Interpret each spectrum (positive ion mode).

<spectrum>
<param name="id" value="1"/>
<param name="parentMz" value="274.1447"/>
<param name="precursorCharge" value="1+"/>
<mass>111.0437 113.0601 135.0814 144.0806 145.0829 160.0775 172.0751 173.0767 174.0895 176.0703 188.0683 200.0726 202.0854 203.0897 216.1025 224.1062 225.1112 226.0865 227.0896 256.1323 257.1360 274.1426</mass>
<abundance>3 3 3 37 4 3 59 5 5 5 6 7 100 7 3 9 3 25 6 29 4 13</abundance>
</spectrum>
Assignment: C16H20NO3+; most likely C16H19NO3 as [M+H]+. No structure assigned. RT = 3.4 min.
Possible structures (probability): COc1c(CC2OC2(C)C)c(=O)n(C)c2ccccc12 as [M+H]+, p=0.14 | Edulinine, COc1c(CC(O)C(C)(C)O)c(=O)n(C)c2ccccc12 as [M+H-H2O]+, p=0.11 | Orijanone, COc1c(CC(=O)C(C)C)c(=O)n(C)c2ccccc12 as [M+H]+, p=0.11 | COc1c2c(nc3c(C)cccc13)OC(C(C)(C)O)C2 as [M+H]+ (in silico), p=0.06 | not listed, p=0.58
Annotated peaks: m/z 274.1426 C16H20NO3+ (precursor) | m/z 256.1323 C16H18NO2+ loss of H2O | m/z 224.1062 C15H14NO+ loss of CH6O2 | m/z 202.0854 C12H12NO2+ loss of C4H8O | m/z 176.0703 C10H10NO2+ loss of C6H10O | m/z 172.0751 C11H10NO+ | m/z 144.0806 C10H10N+

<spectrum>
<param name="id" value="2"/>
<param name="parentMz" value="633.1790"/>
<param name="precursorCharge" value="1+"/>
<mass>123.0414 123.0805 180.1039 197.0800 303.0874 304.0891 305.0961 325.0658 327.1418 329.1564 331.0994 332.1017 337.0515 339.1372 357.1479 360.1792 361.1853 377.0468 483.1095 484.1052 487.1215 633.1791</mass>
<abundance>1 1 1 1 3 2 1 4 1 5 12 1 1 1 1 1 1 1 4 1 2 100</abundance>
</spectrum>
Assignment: [M+Na]+ of C28H34O15: Hesperidin, COc1ccc(C2CC(=O)c3c(O)cc(OC4OC(COC5OC(C)C(O)C(O)C5O)C(O)C(O)C4O)cc3O2)cc1O, or an isomer much like it. RT = 4.1 min.
Possible structures for C28H34O15 [M+Na]+ (probability): Hesperidin, COc1ccc(C2CC(=O)c3c(O)cc(OC4OC(COC5OC(C)C(O)C(O)C5O)C(O)C(O)C4O)cc3O2)cc1O, p=0.48 | Neohesperidin, COc1ccc(C2CC(=O)c3c(O)cc(OC4OC(CO)C(O)C(O)C4OC4OC(C)C(O)C(O)C4O)cc3O2)cc1O, p=0.12 | Clematin, COc1cc(C2CC(=O)c3c(O)cc(OC4OC(COC5OC(C)C(O)C(O)C5O)C(O)C(O)C4O)cc3O2)ccc1O, p=0.05 | COc1ccc(C2CC(=O)c3c(O)cc(OC4OC(CO)C(OC5OC(C)C(O)C(O)C5O)C(O)C4O)cc3O2)cc1O, p=0.04 | not listed, p=0.31
Annotated peaks: m/z 633.1791 C28H34NaO15+ (precursor) | m/z 487.1215 C24H23O11+ | m/z 483.1095 C19H24NaO13+ | m/z 377.0468 C15H14NaO10+ | m/z 361.1853 C17H29O8+ | m/z 339.1372 C24H19O2+ | m/z 337.0515 C13H14NaO9+ | m/z 331.0994 C12H20NaO9+ | m/z 329.1564 C14H26NaO7+ | m/z 327.1418 C16H23O7+ | m/z 305.0961 C23H13O+ | m/z 197.0800 C10H13O4+

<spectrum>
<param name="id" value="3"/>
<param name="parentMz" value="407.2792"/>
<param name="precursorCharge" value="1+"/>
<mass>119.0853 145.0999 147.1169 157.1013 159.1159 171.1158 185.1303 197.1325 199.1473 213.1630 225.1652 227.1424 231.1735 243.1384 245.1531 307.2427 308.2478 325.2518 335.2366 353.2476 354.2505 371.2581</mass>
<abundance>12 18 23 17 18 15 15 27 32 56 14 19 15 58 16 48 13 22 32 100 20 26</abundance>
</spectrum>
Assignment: Putatively 3-alpha-7-beta-12-keto (C24H38O5, [M+H]+): CC(CCC(=O)O)C1CCC2C3C(O)CC4CC(O)CCC4(C)C3CC(=O)C12C No standard was run, so an isomer is possible. RT = 5.4 min.
Annotated peaks: m/z 371.2581 C24H35O3+ loss of 2 H2O | m/z 353.2476 C24H33O2+ loss of 3 H2O | m/z 335.2366 C24H31O+ loss of H8O4 | m/z 325.2518 C23H33O+ loss of CH6O4 | m/z 245.1531 C16H21O2+ | m/z 231.1735 C16H23O+ | m/z 213.1630 C16H21+ | m/z 199.1473 C15H19+ | m/z 197.1325 C15H17+ | m/z 171.1158 C13H15+ | m/z 159.1159 C12H15+ | m/z 157.1013 C12H13+ | m/z 147.1169 C11H15+ | m/z 145.0999 C11H13+ | m/z 119.0853 C9H11+

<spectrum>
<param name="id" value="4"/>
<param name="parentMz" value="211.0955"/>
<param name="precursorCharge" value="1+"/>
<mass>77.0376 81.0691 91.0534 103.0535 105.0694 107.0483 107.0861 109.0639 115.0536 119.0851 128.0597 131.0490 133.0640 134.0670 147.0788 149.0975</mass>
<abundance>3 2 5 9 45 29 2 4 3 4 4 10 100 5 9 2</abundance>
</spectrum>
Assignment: C11H15O4+; most likely C11H14O4 as [M+H]+. No structure assigned. RT = 3.2 min.
Annotated peaks: m/z 133.0640 C9H9O+ loss of C2H6O3 | m/z 131.0490 C9H7O+ loss of C2H8O3 | m/z 119.0851 C9H11+ loss of C2H4O4 | m/z 107.0483 C7H7O+ | m/z 105.0694 C8H9+ | m/z 103.0535 C8H7+ | m/z 91.0534 C7H7+

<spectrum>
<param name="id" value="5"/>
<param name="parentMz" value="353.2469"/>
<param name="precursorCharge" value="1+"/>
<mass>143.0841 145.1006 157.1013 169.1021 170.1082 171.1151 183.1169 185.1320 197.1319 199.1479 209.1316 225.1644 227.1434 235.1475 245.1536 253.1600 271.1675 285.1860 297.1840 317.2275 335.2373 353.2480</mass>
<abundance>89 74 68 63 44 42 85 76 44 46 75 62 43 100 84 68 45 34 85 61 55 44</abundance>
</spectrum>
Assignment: The ion is C24H33O2+. Possibly formed in the source. RT = 5.4 min.
Annotated peaks: m/z 353.2480 C24H33O2+ (precursor) | m/z 297.1840 C20H25O2+ loss of C4H8 | m/z 271.1675 C18H23O2+ loss of C6H10 | m/z 245.1536 C16H21O2+ | m/z 235.1475 C18H19+ | m/z 209.1316 C16H17+ | m/z 199.1479 C15H19+ | m/z 197.1319 C15H17+ | m/z 185.1320 C14H17+ | m/z 183.1169 C14H15+ | m/z 170.1082 C13H14+• | m/z 157.1013 C12H13+ | m/z 145.1006 C11H13+ | m/z 143.0841 C11H11+

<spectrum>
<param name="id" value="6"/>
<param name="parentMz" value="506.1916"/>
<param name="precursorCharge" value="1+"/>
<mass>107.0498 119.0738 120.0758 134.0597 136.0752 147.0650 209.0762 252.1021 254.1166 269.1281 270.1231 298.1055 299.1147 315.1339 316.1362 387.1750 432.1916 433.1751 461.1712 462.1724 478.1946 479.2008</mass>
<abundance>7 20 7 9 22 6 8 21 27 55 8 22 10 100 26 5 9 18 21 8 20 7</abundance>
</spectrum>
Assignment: C27H28N3O7+; most likely C27H27N3O7 as [M+H]+. No structure assigned. RT = 3.2 min.
Possible structures for C27H27N3O7 [M+H]+ (probability): NC1Cc2ccc(O)c(c2)Oc2ccc(cc2)CC(C(=O)O)NC(=O)C(Cc2ccc(O)cc2)NC1=O (in silico), p=0.14 | NC1Cc2ccc(cc2)Oc2cc(ccc2O)CC(C(=O)O)N=C(O)C(Cc2ccc(O)cc2)N=C1O (in silico), p=0.03 | not listed, p=0.83
Annotated peaks: m/z 478.1946 C26H28N3O6+ loss of CO | m/z 433.1751 C25H25N2O5+ loss of C2H3NO2 | m/z 315.1339 C17H19N2O4+ | m/z 299.1147 C17H17NO4+• | m/z 298.1055 C17H16NO4+ | m/z 270.1231 C15H16N3O2+ | m/z 269.1281 C16H17N2O2+ | m/z 254.1166 C16H16NO2+ | m/z 147.0650 C6H11O4+ | m/z 136.0752 C8H10NO+ | m/z 134.0597 C8H8NO+

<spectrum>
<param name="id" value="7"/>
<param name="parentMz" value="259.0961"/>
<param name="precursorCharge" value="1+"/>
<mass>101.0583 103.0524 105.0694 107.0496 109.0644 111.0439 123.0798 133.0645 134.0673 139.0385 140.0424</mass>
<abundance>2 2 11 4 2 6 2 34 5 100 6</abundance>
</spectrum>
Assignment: C15H15O4+; most likely C15H14O4 as [M+H]+. No structure assigned. RT = 3.7 min.
Possible structures for C15H14O4 [M+H]+ (probability): Apigeniflavan, Oc1ccc(C2CCc3c(O)cc(O)cc3O2)cc1, p=0.23 | 3-(3-hydroxyphenyl)-3,4-dihydro-2H-chromene-5,7-diol, Oc1cccc(C2COc3cc(O)cc(O)c3C2)c1, p=0.03 | not listed, p=0.74
Annotated peaks: m/z 139.0385 C7H7O3+ | m/z 133.0645 C9H9O+ | m/z 111.0439 C6H7O2+ | m/z 107.0496 C7H7O+ | m/z 105.0694 C8H9+

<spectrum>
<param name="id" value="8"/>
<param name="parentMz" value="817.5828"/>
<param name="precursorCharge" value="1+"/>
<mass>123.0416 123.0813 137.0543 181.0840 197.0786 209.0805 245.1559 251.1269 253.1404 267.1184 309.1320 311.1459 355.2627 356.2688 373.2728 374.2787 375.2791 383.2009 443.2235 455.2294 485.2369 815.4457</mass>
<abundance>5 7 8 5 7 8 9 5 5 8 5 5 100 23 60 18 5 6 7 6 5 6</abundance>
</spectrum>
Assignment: The ion is C48H81O10+. RT = 5.7 min.
Possible structures for C24H40O5 [2M+H]+ (probability): cholic acid, CC(CCC(=O)O)C1CCC2C3C(O)CC4CC(O)CCC4(C)C3CC(O)C12C, p=0.30 | not listed, p=0.70
Annotated peaks: m/z 485.2369 C24H37O10+ | m/z 373.2728 C24H37O3+ | m/z 355.2627 C24H35O2+ | m/z 309.1320 C16H21O6+ | m/z 251.1269 C14H19O4+

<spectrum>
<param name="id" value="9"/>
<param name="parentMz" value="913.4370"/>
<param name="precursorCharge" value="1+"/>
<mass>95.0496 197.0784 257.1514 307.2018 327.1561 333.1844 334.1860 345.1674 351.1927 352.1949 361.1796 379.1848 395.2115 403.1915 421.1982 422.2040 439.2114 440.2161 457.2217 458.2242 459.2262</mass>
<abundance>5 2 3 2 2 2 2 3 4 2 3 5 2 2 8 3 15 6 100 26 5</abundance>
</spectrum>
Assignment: The ion is C52H65O14+. RT = 4.9 min.
Annotated peaks: m/z 457.2217 C26H33O7+ | m/z 439.2114 C26H31O6+ | m/z 421.1982 C26H29O5+ | m/z 95.0496 C6H7O+

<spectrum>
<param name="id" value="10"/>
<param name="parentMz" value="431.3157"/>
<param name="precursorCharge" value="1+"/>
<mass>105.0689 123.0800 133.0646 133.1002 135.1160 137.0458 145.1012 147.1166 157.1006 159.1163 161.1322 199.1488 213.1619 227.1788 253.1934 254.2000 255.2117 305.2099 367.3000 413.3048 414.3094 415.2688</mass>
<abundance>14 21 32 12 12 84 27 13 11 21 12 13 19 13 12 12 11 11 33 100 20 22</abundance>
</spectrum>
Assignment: The ion is C27H43O4+. RT = 6.0 min.
Annotated peaks: m/z 413.3048 C27H41O3+ loss of H2O | m/z 305.2099 C19H29O3+ | m/z 253.1934 C19H25+ | m/z 227.1788 C17H23+ | m/z 161.1322 C12H17+ | m/z 159.1163 C12H15+ | m/z 157.1006 C12H13+ | m/z 147.1166 C11H15+ | m/z 145.1012 C11H13+ | m/z 135.1160 C10H15+ | m/z 133.1002 C10H13+ | m/z 133.0646 C9H9O+ | m/z 105.0689 C8H9+

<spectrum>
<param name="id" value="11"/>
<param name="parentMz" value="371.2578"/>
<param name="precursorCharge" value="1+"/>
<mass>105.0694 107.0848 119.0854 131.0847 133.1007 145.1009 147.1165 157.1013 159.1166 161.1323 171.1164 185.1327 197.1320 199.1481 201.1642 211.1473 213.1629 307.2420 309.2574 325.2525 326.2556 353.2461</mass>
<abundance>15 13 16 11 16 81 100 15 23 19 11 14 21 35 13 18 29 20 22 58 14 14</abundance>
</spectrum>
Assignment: The ion is C24H35O3+. RT = 6.2 min.
Annotated peaks: m/z 353.2461 C24H33O2+ loss of H2O | m/z 325.2525 C23H33O+ loss of CH2O2 | m/z 309.2574 C23H33+ loss of CH2O3 | m/z 307.2420 C23H31+ loss of CH2O2 + H2O | m/z 213.1629 C16H21+ | m/z 211.1473 C16H19+ | m/z 199.1481 C15H19+ | m/z 197.1320 C15H17+ | m/z 185.1327 C14H17+ | m/z 171.1164 C13H15+ | m/z 161.1323 C12H17+ | m/z 159.1166 C12H15+ | m/z 157.1013 C12H13+ | m/z 147.1165 C11H15+ | m/z 145.1009 C11H13+ | m/z 133.1007 C10H13+ | m/z 131.0847 C10H11+ | m/z 119.0854 C9H11+ | m/z 107.0848 C8H11+ | m/z 105.0694 C8H9+

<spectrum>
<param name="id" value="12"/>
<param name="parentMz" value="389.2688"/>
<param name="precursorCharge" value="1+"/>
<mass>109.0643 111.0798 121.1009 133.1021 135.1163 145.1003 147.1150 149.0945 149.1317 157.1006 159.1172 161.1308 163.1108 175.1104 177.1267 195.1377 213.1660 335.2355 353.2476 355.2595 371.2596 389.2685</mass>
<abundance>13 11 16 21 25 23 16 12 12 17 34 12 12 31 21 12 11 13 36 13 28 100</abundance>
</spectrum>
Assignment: The ion is C24H37O4+. RT = 5.9 min.
Annotated peaks: m/z 389.2685 C24H37O4+ (precursor) | m/z 353.2476 C24H33O2+ loss of 2 H2O | m/z 335.2355 C24H31O+ loss of 3 H2O | m/z 195.1377 C12H19O2+ | m/z 177.1267 C12H17O+ | m/z 175.1104 C12H15O+ | m/z 163.1108 C11H15O+ | m/z 159.1172 C12H15+ | m/z 157.1006 C12H13+ | m/z 149.1317 C11H17+ | m/z 145.1003 C11H13+ | m/z 135.1163 C10H15+ | m/z 111.0798 C7H11O+ | m/z 109.0643 C7H9O+

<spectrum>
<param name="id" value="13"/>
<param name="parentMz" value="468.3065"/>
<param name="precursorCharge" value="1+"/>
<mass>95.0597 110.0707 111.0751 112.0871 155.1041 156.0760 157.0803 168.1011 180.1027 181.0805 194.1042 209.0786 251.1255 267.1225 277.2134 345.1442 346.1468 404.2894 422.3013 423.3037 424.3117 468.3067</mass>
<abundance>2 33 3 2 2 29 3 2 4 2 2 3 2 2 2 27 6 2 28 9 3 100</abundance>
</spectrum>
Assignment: C24H42N3O6+; most likely C24H41N3O6 as [M+H]+. No structure assigned. RT = 4.6 min.
Annotated peaks: m/z 468.3067 C24H42N3O6+ (precursor) | m/z 422.3013 C23H40N3O4+ loss of CH2O2 | m/z 404.2894 C23H38N3O3+ loss of CH2O2 + H2O | m/z 267.1225 C14H19O5+ | m/z 181.0805 C5H13N2O5+ | m/z 168.1011 C9H14NO2+ | m/z 156.0760 C6H10N3O2+ | m/z 112.0871 C5H10N3+ | m/z 110.0707 C5H8N3+ | m/z 95.0597 C5H7N2+

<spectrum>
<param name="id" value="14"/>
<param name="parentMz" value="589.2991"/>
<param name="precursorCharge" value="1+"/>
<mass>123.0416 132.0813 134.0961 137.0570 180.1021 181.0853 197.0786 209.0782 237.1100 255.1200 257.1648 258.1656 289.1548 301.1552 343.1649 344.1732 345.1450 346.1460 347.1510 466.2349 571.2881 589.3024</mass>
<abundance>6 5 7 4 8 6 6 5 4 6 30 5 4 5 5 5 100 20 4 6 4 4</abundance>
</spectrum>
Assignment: C33H41N4O6+; most likely C33H40N4O6 as [M+H]+. No structure assigned. Likely class: Tetrapyrroles and derivatives. RT = 5.6 min.
Possible structures for C33H40N4O6 [M+H]+ (probability): C=CC1=C(C)C(=O)NC1Cc1[nH]c(Cc2[nH]c3c(c2C)C(=O)CC3=C2NC(C(=O)O)C(C)C2CCC(=O)O)c(CC)c1C, p=0.33 | C=CC1=C(C)C(=O)NC1Cc1[nH]c(Cc2[nH]c3c(c2C)C(=O)CC3=C2NC(CC(=O)O)C(C)C2CC(=O)O)c(CC)c1C, p=0.08 | CC=C1C(Cc2[nH]c(Cc3[nH]c(CC4=NC(=O)C(CC)=C4C)c(C)c3CCC(=O)O)c(CCC(=O)O)c2C)=NC(=O)C1C, p=0.06 | not listed, p=0.53
Annotated peaks: m/z 589.3024 C33H41N4O6+ (precursor) | m/z 345.1450 C21H19N3O2+• | m/z 344.1732 C22H22N3O+ | m/z 343.1649 C19H23N2O4+ | m/z 257.1648 C16H21N2O+ | m/z 181.0853 C10H13O3+ | m/z 180.1021 C10H14NO2+ | m/z 134.0961 C9H12N+ | m/z 132.0813 C9H10N+

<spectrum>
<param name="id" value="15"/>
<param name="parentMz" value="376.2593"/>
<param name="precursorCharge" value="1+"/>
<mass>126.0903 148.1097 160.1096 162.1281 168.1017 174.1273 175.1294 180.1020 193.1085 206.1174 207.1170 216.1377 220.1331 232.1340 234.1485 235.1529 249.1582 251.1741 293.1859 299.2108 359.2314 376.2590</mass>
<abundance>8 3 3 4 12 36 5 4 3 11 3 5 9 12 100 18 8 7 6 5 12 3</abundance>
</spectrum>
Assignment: C21H34N3O3+; most likely C21H33N3O3 as [M+H]+. No structure assigned. RT = 4.3 min.
Annotated peaks: m/z 376.2590 C21H34N3O3+ (precursor) | m/z 359.2314 C21H31N2O3+ loss of NH3 | m/z 299.2108 C19H27N2O+ loss of C2H7NO2 | m/z 293.1859 C16H25N2O3+ loss of C5H9N | m/z 251.1741 C14H23N2O2+ | m/z 249.1582 C14H21N2O2+ | m/z 234.1485 C14H20NO2+ | m/z 220.1331 C13H18NO2+ | m/z 216.1377 C14H18NO+ | m/z 206.1174 C12H16NO2+ | m/z 174.1273 C12H16N+ | m/z 168.1017 C9H14NO2+ | m/z 126.0903 C7H12NO+

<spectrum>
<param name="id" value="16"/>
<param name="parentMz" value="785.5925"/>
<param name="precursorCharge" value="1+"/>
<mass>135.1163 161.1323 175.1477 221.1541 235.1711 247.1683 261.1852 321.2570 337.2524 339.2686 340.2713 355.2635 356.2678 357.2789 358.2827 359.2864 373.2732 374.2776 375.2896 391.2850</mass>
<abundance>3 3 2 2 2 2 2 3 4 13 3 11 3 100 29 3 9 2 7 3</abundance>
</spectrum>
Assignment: The ion is C48H81O8+. RT = 6.1 min.
Possible structures for C24H40O4 [2M+H]+ (probability): Deoxycholic acid, CC(CCC(=O)O)C1CCC2C3CCC4CC(O)CCC4(C)C3CC(O)C12C, p=0.30 | ChenoDeoxyCholic acid, CC(CCC(=O)O)C1CCC2C3C(O)CC4CC(O)CCC4(C)C3CCC12C, p=0.13 | Hyodeoxycholic acid, CC(CCC(=O)O)C1CCC2C3CC(O)C4CC(O)CCC4(C)C3CCC12C, p=0.05 | CC(CCC(=O)O)C1CCC2C3CCC4CC(O)CCC4(C)C3C(O)CC12C, p=0.04 | 1beta,3alpha-Dihydroxy-5beta-cholan-24-oic Acid, CC(CCC(=O)O)C1CCC2C3CCC4CC(O)CC(O)C4(C)C3CCC12C, p=0.03 | not listed, p=0.45
Annotated peaks: m/z 373.2732 C24H37O3+ | m/z 357.2789 C24H37O2+

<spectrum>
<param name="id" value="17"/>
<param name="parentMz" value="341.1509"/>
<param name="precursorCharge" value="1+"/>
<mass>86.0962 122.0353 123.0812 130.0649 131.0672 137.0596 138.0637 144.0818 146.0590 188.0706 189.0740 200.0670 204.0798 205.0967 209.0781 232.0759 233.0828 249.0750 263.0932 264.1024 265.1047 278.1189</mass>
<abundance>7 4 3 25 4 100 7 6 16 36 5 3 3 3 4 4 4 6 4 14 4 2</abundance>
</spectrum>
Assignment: [M+H]+ of C19H20N2O4; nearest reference COc1cc(CNC(Cc2c[nH]c3ccccc23)C(=O)O)ccc1O, or a close isomer. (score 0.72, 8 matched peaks). RT = 3.6 min.
Annotated peaks: m/z 205.0967 C11H13N2O2+ | m/z 188.0706 C11H10NO2+ | m/z 146.0590 C9H8NO+ | m/z 130.0649 C9H8N+

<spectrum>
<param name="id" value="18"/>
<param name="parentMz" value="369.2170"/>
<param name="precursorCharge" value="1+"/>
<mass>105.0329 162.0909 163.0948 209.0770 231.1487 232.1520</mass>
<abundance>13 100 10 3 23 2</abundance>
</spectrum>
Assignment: C22H29N2O3+; most likely C22H28N2O3 as [M+H]+. No structure assigned. RT = 3.6 min.
Annotated peaks: m/z 231.1487 C14H19N2O+ | m/z 162.0909 C10H12NO+ | m/z 105.0329 C7H5O+

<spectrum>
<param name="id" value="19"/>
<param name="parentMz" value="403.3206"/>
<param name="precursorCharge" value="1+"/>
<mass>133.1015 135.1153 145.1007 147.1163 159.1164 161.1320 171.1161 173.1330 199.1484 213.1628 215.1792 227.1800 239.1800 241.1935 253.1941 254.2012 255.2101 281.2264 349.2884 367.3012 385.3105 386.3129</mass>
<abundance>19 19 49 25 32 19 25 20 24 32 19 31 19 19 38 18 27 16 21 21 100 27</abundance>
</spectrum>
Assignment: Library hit: CC(CCC(O)CCO)C1CCC2C3C(O)CC4CC(O)CCC4(C)C3CC(O)C12C; C26H46O5; [M+H-2H2O]+. RT = 5.6 min.
Annotated peaks: m/z 349.2884 C26H37+ loss of 3 H2O | m/z 255.2101 C19H27+ | m/z 254.2012 C19H26+• | m/z 241.1935 C18H25+ | m/z 215.1792 C16H23+ | m/z 213.1628 C16H21+ | m/z 199.1484 C15H19+ | m/z 171.1161 C13H15+ | m/z 161.1320 C12H17+ | m/z 159.1164 C12H15+ | m/z 147.1163 C11H15+ | m/z 145.1007 C11H13+ | m/z 133.1015 C10H13+

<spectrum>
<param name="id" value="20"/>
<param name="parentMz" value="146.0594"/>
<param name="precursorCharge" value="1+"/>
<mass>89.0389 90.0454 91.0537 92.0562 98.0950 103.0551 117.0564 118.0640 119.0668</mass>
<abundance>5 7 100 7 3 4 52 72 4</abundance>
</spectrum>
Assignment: The ion is C9H8NO+. May be an in-source fragment of scan 17. RT = 3.6 min.
Annotated peaks: m/z 118.0640 C8H8N+ loss of CO | m/z 117.0564 C8H7N+• | m/z 91.0537 C7H7+ loss of C2HNO | m/z 89.0389 C7H5+ loss of C2H3NO

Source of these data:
Organism listed for the study: Homo sapiens
Acquired on: maXis
Study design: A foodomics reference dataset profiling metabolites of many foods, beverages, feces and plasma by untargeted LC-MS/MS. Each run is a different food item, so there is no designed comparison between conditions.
Extract: ethanol
Method: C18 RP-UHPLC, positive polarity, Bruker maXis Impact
Study: CIAO C18-LC-MS/MS Positive Polarity
